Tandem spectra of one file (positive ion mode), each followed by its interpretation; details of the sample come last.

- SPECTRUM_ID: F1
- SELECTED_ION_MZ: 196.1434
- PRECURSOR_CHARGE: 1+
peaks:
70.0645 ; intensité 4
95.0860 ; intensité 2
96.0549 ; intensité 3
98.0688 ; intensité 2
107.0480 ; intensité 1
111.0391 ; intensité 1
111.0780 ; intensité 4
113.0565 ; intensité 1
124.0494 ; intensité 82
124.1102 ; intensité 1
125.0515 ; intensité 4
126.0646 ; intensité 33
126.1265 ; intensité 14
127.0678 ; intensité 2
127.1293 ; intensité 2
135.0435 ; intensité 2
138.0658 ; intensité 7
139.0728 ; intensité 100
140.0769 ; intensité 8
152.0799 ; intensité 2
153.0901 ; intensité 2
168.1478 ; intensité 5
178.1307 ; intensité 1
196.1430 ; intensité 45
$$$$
Likely formula C10H17N3O ([M+H]+, ion C10H18N3O+). Retention 4.1 min.
Candidates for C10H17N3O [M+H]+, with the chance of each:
CCCCCC=C1C(=O)NC(=N)N1C (in silico) 15%
4-[[methyl(pentyl)amino]methylidene]-1H-imidazol-5-one, CCCCCN(C)C=C1N=CNC1=O 6%
2-amino-4-methyl-5-(3-methylbutyl)-1H-pyrimidin-6-one, Cc1nc(N)[nH]c(=O)c1CCC(C)C 4%
not listed 75%
Fragment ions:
m/z 124.0494 C5H6N3O+ (C5H12 lost)
m/z 126.0646 C5H8N3O+ (C5H10 lost)
m/z 126.1265 C8H16N+ (C2H2N2O lost)
m/z 138.0658 C6H8N3O+ (C4H10 lost)
m/z 168.1478 C9H18N3+ (CO lost)
m/z 196.1430 C10H18N3O+ precursor

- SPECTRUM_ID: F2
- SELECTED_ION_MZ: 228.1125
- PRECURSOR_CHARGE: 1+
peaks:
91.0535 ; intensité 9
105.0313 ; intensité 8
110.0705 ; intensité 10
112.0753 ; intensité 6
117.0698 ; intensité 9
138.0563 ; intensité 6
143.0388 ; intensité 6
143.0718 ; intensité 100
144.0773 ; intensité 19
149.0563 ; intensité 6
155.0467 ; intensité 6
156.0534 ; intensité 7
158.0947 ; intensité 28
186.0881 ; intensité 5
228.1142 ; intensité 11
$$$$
Likely formula C13H13N3O ([M+H]+, ion C13H14N3O+). Retention 4.2 min.
Candidates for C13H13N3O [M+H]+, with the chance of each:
CN1C(=CC=Cc2ccccc2)C(=O)N=C1N (in silico) 11%
not listed 89%
Fragment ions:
m/z 91.0535 C7H7+ (C6H7N3O lost)
m/z 110.0705 C5H8N3+ (C8H6O lost)
m/z 112.0753 C6H10NO+ (C7H4N2 lost)
m/z 117.0698 C9H9+ (C4H5N3O lost)
m/z 156.0534 C9H6N3+ (C4H8O lost)
m/z 158.0947 C11H12N+ (C2H2N2O lost)
m/z 228.1142 C13H14N3O+ precursor

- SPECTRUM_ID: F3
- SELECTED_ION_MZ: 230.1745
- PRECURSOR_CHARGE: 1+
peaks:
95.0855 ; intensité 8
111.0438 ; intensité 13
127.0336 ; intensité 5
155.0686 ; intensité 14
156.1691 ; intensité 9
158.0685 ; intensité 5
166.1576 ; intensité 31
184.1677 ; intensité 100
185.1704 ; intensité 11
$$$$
Likely formula C12H23NO3 ([M+H]+, ion C12H24NO3+). Retention 3.5 min.
Fragment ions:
m/z 95.0855 C7H11+ (C5H13NO3 lost)
m/z 111.0438 C6H7O2+ (C6H17NO lost)
m/z 166.1576 C11H20N+ (CH2O2 + H2O lost)
m/z 184.1677 C11H22NO+ (CH2O2 lost)

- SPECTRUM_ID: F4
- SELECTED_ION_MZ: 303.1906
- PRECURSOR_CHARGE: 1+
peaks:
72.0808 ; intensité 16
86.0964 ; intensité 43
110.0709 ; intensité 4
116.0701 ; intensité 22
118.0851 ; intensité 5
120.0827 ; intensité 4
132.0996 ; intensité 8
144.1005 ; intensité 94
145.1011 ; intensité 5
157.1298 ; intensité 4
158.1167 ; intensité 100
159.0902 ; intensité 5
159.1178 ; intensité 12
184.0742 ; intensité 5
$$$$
Likely formula C14H26N2O5 ([M+H]+, ion C14H27N2O5+). Retention 3.8 min.
Fragment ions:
m/z 72.0808 C4H10N+
m/z 86.0964 C5H12N+
m/z 116.0701 C5H10NO2+ (C9H17NO3 lost)
m/z 118.0851 C5H12NO2+ (C9H15NO3 lost)
m/z 132.0996 C6H14NO2+ (C8H13NO3 lost)
m/z 144.1005 C7H14NO2+ (C7H13NO3 lost)
m/z 158.1167 C8H16NO2+ (C6H11NO3 lost)
m/z 159.0902 C10H11N2+ (C4H16O5 lost)

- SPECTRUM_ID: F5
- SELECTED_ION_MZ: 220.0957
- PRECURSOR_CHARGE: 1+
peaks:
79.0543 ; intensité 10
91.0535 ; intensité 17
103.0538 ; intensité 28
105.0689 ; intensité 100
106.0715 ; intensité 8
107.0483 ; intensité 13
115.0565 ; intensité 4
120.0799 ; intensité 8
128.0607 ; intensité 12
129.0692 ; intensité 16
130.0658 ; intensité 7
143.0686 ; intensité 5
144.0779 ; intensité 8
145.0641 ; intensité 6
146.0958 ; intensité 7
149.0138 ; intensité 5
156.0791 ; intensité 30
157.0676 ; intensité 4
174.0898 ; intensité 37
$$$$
The ion is C12H14NO3+. Likely class: Carboxylic acids and derivatives. Retention 3.6 min.
Fragment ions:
m/z 79.0543 C6H7+ (C6H7NO3 lost)
m/z 91.0535 C7H7+ (C5H7NO3 lost)
m/z 103.0538 C8H7+ (C4H7NO3 lost)
m/z 105.0689 C8H9+ (C4H5NO3 lost)
m/z 107.0483 C7H7O+ (C5H7NO2 lost)
m/z 120.0799 C8H10N+ (C4H4O3 lost)
m/z 129.0692 C10H9+ (C2H5NO3 lost)
m/z 143.0686 C7H11O3+ (C5H3N lost)
m/z 145.0641 C10H9O+ (C2H5NO2 lost)
m/z 146.0958 C10H12N+ (C2H2O3 lost)
m/z 156.0791 C11H10N+ (CH2O2 + H2O lost)
m/z 174.0898 C11H12NO+ (CH2O2 lost)

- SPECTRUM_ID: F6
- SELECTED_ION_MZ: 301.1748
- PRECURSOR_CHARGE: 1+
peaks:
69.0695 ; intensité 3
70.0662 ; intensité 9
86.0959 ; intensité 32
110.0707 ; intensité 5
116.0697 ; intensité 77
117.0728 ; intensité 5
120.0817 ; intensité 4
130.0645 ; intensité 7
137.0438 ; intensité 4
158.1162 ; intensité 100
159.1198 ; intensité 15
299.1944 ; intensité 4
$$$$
Likely formula C14H24N2O5 ([M+H]+, ion C14H25N2O5+). Retention 3.8 min.
Candidates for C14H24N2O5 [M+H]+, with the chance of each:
CCC(C)C(NC(=O)C(C)O)C(=O)N1CCCC1C(=O)O (in silico) 14%
not listed 86%
Fragment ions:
m/z 86.0959 C5H12N+
m/z 116.0697 C5H10NO2+ (C9H15NO3 lost)
m/z 130.0645 C9H8N+ (C5H17NO5 lost)
m/z 137.0438 C4H9O5+ (C10H16N2 lost)
m/z 158.1162 C8H16NO2+ (C6H9NO3 lost)

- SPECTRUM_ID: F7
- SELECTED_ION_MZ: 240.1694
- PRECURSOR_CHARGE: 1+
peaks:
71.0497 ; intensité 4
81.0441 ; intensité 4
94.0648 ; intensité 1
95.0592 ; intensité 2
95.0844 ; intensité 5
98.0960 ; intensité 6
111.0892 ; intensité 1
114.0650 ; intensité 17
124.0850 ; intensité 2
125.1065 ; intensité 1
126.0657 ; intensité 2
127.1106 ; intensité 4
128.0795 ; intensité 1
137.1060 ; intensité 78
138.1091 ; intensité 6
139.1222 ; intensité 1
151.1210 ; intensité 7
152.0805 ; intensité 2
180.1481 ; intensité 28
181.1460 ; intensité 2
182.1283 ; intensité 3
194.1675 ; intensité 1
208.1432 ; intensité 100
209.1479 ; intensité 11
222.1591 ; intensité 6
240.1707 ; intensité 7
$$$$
Likely formula C12H21N3O2 ([M+H]+, ion C12H22N3O2+). Retention 3.9 min.
Fragment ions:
m/z 81.0441 C4H5N2+ (C8H17NO2 lost)
m/z 95.0844 C7H11+ (C5H11N3O2 lost)
m/z 98.0960 C6H12N+ (C6H10N2O2 lost)
m/z 114.0650 C4H8N3O+ (C8H14O lost)
m/z 137.1060 C8H13N2+ (C4H9NO2 lost)
m/z 151.1210 C9H15N2+ (C3H7NO2 lost)
m/z 180.1481 C10H18N3+ (C2H4O2 lost)
m/z 208.1432 C11H18N3O+ (CH4O lost)
m/z 222.1591 C12H20N3O+ (H2O lost)
m/z 240.1707 C12H22N3O2+ precursor

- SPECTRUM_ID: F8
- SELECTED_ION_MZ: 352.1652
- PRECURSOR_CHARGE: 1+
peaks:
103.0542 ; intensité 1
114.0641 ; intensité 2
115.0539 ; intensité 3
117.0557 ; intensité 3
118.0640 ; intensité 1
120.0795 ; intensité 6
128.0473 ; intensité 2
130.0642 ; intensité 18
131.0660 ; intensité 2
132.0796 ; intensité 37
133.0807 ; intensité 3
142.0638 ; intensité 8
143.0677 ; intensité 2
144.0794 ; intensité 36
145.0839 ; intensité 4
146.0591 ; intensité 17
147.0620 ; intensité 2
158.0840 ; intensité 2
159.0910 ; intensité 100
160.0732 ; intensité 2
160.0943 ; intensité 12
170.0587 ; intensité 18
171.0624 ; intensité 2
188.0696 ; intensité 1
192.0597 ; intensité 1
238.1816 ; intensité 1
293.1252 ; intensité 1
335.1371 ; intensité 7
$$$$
Neutral formula C20H21N3O3 ([M+H]+); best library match Trp-Phe, SMILES NC(Cc1c[nH]c2ccccc12)C(=O)NC(Cc1ccccc1)C(=O)O. Regioisomers cannot be ruled out by MS2. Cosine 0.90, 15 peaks. Retention 4.0 min.
Fragment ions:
m/z 103.0542 C8H7+
m/z 115.0539 C9H7+
m/z 118.0640 C8H8N+
m/z 120.0795 C8H10N+ phenylalanine immonium
m/z 130.0642 C9H8N+ indolylmethyl (quinolinium)
m/z 132.0796 C9H10N+
m/z 142.0638 C10H8N+
m/z 144.0794 C10H10N+
m/z 146.0591 C9H8NO+
m/z 159.0910 C10H11N2+ tryptophan immonium
m/z 170.0587 C11H8NO+ (C9H14N2O2 lost)
m/z 188.0696 C11H10NO2+ (C9H12N2O lost)
m/z 293.1252 C18H17N2O2+ (C2H5NO lost)
m/z 335.1371 C20H19N2O3+ (NH3 lost)

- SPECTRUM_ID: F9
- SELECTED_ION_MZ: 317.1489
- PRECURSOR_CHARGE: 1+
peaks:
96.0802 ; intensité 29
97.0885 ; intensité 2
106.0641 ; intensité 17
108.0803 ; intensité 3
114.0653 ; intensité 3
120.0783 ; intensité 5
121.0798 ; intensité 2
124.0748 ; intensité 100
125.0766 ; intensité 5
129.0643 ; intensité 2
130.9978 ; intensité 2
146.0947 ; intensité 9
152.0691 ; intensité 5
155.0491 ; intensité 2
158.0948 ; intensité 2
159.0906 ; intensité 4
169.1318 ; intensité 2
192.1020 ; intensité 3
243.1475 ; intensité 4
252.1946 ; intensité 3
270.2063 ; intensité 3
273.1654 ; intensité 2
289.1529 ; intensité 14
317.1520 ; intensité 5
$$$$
Likely formula C17H20N2O4 ([M+H]+, ion C17H21N2O4+). Likely class: Carboxylic acids and derivatives. Retention 3.9 min.
Fragment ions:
m/z 96.0802 C6H10N+
m/z 106.0641 C7H8N+
m/z 124.0748 C7H10NO+ (C10H11NO3 lost)
m/z 146.0947 C10H12N+ (C7H9NO4 lost)
m/z 152.0691 C8H10NO2+ (C9H11NO2 lost)
m/z 289.1529 C16H21N2O3+ (CO lost)

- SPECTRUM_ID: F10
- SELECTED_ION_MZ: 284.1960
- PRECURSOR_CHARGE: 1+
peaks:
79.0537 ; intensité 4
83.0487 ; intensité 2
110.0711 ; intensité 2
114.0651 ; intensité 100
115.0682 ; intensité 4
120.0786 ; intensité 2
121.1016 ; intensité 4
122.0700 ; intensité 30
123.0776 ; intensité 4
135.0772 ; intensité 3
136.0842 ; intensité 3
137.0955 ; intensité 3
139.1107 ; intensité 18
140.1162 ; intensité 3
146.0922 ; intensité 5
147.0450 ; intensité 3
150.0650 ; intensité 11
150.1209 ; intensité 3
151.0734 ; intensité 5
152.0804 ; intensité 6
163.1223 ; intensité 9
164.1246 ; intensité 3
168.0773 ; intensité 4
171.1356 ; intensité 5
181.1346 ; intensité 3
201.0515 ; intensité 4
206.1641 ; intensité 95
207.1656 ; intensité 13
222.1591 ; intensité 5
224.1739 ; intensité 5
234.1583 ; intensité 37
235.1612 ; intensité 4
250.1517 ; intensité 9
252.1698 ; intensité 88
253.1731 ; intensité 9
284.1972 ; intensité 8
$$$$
Likely formula C14H25N3O3 ([M+H]+, ion C14H26N3O3+). Retention 4.1 min.
Fragment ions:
m/z 79.0537 C6H7+
m/z 114.0651 C4H8N3O+ (C10H18O2 lost)
m/z 122.0700 C6H8N3+ (C8H18O3 lost)
m/z 139.1107 C9H15O+ (C5H11N3O2 lost)
m/z 146.0922 C5H12N3O2+ (C9H14O lost)
m/z 150.0650 C7H8N3O+ (C7H18O2 lost)
m/z 151.0734 C9H11O2+ (C5H15N3O lost)
m/z 152.0804 C7H10N3O+ (C7H16O2 lost)
m/z 163.1223 C10H15N2+ (C4H11NO3 lost)
m/z 206.1641 C12H20N3+ (C2H6O3 lost)
m/z 222.1591 C12H20N3O+ (C2H6O2 lost)
m/z 224.1739 C12H22N3O+ (C2H4O2 lost)
m/z 234.1583 C13H20N3O+ (CH6O2 lost)
m/z 250.1517 C13H20N3O2+ (CH6O lost)
m/z 252.1698 C13H22N3O2+ (CH4O lost)
m/z 284.1972 C14H26N3O3+ precursor

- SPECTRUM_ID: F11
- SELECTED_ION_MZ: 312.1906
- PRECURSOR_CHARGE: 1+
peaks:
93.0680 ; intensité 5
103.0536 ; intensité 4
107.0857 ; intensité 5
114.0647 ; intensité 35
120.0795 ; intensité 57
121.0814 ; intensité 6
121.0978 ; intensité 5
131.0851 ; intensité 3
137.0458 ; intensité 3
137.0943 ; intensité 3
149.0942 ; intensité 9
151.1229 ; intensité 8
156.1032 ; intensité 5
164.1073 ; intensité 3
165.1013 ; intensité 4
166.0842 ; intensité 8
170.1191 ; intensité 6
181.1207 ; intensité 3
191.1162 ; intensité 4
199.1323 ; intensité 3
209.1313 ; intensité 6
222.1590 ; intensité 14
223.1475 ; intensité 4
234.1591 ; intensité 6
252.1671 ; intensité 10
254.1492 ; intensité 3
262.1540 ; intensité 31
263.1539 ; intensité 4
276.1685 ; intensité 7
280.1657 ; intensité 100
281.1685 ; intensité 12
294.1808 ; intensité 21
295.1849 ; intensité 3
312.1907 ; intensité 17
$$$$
Formula only (level 4): C15H25N3O4, [M+H]+. Retention 3.7 min.
Fragment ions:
m/z 93.0680 C7H9+
m/z 103.0536 C8H7+
m/z 107.0857 C8H11+
m/z 114.0647 C4H8N3O+ (C11H18O3 lost)
m/z 120.0795 C8H10N+ (C7H16N2O4 lost)
m/z 149.0942 C10H13O+ (C5H13N3O3 lost)
m/z 151.1229 C9H15N2+ (C6H11NO4 lost)
m/z 165.1013 C9H13N2O+ (C6H13NO3 lost)
m/z 166.0842 C9H12NO2+ (C6H14N2O2 lost)
m/z 191.1162 C11H15N2O+ (C4H11NO3 lost)
m/z 222.1590 C12H20N3O+ (C3H6O3 lost)
m/z 234.1591 C13H20N3O+ (C2H6O3 lost)
m/z 252.1671 C13H22N3O2+ (C2H4O2 lost)
m/z 262.1540 C14H20N3O2+ (CH6O2 lost)
m/z 276.1685 C15H22N3O2+ (2 H2O lost)
m/z 280.1657 C14H22N3O3+ (CH4O lost)
m/z 294.1808 C15H24N3O3+ (H2O lost)
m/z 312.1907 C15H26N3O4+ precursor

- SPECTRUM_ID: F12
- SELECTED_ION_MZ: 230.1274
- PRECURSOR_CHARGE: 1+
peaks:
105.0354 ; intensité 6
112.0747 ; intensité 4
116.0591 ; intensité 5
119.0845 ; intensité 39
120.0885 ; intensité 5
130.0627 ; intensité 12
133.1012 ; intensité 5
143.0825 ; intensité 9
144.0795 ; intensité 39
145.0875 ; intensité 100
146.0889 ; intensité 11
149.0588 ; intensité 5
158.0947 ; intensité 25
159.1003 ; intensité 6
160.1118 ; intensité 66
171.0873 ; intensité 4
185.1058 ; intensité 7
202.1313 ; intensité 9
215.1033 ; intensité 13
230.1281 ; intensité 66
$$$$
Likely formula C13H15N3O ([M+H]+, ion C13H16N3O+). Retention 4.2 min.
Candidates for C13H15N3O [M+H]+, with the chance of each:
Cc1cc(C)c(C=C2N=C(N)NC2=O)c(C)c1 12%
not listed 88%
Fragment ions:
m/z 112.0747 C6H10NO+ (C7H6N2 lost)
m/z 119.0845 C9H11+ (C4H5N3O lost)
m/z 133.1012 C10H13+ (C3H3N3O lost)
m/z 144.0795 C10H10N+ (C3H6N2O lost)
m/z 158.0947 C11H12N+ (C2H4N2O lost)
m/z 160.1118 C11H14N+ (C2H2N2O lost)
m/z 185.1058 C12H13N2+ (CH3NO lost)
m/z 202.1313 C12H16N3+ (CO lost)
m/z 230.1281 C13H16N3O+ precursor

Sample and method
Source given for the study: food metagenome
Instrument: maXis
Method: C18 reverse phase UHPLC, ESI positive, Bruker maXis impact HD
Material: Salami_soft_cooked
Setting: solid material, frozen
Extract: ethanol-water (19:1)
Data set: GFOP - Food - Beverage - Data set 1
Keywords: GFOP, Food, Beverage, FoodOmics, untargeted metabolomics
